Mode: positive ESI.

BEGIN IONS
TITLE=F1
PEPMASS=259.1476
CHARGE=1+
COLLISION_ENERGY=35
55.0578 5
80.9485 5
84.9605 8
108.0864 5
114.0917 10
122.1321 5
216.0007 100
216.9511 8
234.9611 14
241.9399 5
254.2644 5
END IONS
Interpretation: Unknown. RT = 2.8 min

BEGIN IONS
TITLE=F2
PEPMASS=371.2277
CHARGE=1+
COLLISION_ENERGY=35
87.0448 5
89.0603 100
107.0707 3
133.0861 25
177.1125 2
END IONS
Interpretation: Octaethylene glycol, OCCOCCOCCOCCOCCOCCOCCOCCO; C16H34O9, [M+H]+. No standard was run. Likely class: Organooxygen compounds. (p = 0.91). RT = 2.8 min.
Candidates for C16H34O9 [M+H]+, with the chance of each: Octaethylene glycol, OCCOCCOCCOCCOCCOCCOCCOCCO (91%) | other (9%)

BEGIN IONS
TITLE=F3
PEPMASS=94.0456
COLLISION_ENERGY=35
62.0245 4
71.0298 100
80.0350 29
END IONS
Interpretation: No confident match or formula. RT = 3.6 min

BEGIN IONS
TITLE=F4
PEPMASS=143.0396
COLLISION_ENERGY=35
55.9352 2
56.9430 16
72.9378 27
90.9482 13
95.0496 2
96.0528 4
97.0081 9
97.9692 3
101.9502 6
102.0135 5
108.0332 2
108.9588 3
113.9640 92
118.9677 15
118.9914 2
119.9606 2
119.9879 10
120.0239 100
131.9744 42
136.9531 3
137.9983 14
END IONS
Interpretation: Unassigned. RT = 3.7 min

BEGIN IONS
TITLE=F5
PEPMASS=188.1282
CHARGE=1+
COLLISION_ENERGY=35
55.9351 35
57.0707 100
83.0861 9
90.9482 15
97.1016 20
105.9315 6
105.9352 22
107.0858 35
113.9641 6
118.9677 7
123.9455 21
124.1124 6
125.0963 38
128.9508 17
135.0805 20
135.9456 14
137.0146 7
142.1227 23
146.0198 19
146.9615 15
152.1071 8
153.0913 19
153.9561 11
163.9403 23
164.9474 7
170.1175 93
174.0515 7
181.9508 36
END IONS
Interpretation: Ion formula C9H18NO3+; adduct and structure open. (p = 0.99). RT = 3.9 min.
Candidates for C9H17NO3 [M+H]+, with the chance of each: 9-amino-9-oxononanoic acid, NC(=O)CCCCCCCC(=O)O (15%) | 8-amino-7-oxononanoic acid, CC(N)C(=O)CCCCCC(=O)O (8%) | 9-amino-8-oxononanoic acid, NCC(=O)CCCCCCC(=O)O (3%) | other (74%)

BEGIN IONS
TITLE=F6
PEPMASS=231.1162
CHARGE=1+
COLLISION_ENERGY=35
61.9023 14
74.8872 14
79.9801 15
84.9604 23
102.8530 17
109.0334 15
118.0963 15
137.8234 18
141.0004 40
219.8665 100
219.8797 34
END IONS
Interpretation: No annotation. RT = 4.2 min

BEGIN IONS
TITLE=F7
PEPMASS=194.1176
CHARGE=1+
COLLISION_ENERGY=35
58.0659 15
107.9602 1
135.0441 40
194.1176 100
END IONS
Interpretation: Ion formula C11H16NO2+; adduct and structure open. (p = 0.98). RT = 4.4 min.
Candidates for C11H15NO2 [M+H]+, with the chance of each: 1,3-Benzodioxolylbutanamine, CCC(N)Cc1ccc2c(c1)OCO2 (12%) | 3-[[ethyl(methyl)amino]methyl]benzoic acid, CCN(C)Cc1cccc(C(=O)O)c1 (5%) | other (83%)

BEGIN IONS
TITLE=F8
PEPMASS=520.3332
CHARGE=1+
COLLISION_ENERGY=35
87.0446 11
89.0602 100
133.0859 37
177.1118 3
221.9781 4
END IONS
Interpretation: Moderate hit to undecaethylene glycol, OCCOCCOCCOCCOCCOCCOCCOCCOCCOCCOCCO; C22H46O12 as [M+NH4]+. The formula is firmer than the structure. RT = 4.5 min

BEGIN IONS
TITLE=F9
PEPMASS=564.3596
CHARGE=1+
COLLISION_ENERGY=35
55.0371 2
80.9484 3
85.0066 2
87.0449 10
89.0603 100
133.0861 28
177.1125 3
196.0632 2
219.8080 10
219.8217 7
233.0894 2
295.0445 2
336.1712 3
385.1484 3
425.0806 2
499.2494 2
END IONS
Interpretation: dodecaethylene glycol, OCCOCCOCCOCCOCCOCCOCCOCCOCCOCCOCCOCCO; C24H50O13, [M+NH4]+. No standard was run. Likely class: Organooxygen compounds. (p = 0.93). RT = 4.8 min.
Candidates for C24H50O13 [M+NH4]+, with the chance of each: dodecaethylene glycol, OCCOCCOCCOCCOCCOCCOCCOCCOCCOCCOCCOCCO (93%) | other (7%)

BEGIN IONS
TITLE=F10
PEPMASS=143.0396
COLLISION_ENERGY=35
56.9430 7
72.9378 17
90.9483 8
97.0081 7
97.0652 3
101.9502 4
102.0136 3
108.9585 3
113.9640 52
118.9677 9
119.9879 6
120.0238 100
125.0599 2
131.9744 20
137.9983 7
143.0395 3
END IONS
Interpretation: Unknown. RT = 4.8 min

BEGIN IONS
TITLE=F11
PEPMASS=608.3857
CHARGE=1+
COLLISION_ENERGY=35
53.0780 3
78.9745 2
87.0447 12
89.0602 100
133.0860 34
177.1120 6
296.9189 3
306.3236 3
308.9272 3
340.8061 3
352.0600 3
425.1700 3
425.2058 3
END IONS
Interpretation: HO-PEG13-OH, OCCOCCOCCOCCOCCOCCOCCOCCOCCOCCOCCOCCOCCO; C26H54O14, [M+NH4]+. No standard was run. Likely class: Organooxygen compounds. (p = 0.95). RT = 5.0 min.
Candidates for C26H54O14 [M+NH4]+, with the chance of each: HO-PEG13-OH, OCCOCCOCCOCCOCCOCCOCCOCCOCCOCCOCCOCCOCCO (95%) | other (5%)

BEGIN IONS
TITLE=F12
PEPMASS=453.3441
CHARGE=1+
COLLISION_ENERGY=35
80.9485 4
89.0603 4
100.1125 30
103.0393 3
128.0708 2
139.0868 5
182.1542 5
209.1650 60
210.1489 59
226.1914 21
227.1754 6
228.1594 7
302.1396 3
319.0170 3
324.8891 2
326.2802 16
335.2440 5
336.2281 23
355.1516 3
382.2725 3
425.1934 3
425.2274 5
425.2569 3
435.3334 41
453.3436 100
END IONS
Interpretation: Ion formula C24H45N4O4+; adduct and structure open. Likely class: Lactams. (p = 1.00). RT = 6.0 min

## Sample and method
Mass spectrometer: Thermo Q Exactive HF hybrid Orbitrap
Run type: pooled QC
Sample metadata: material: Phytoplankton
Title: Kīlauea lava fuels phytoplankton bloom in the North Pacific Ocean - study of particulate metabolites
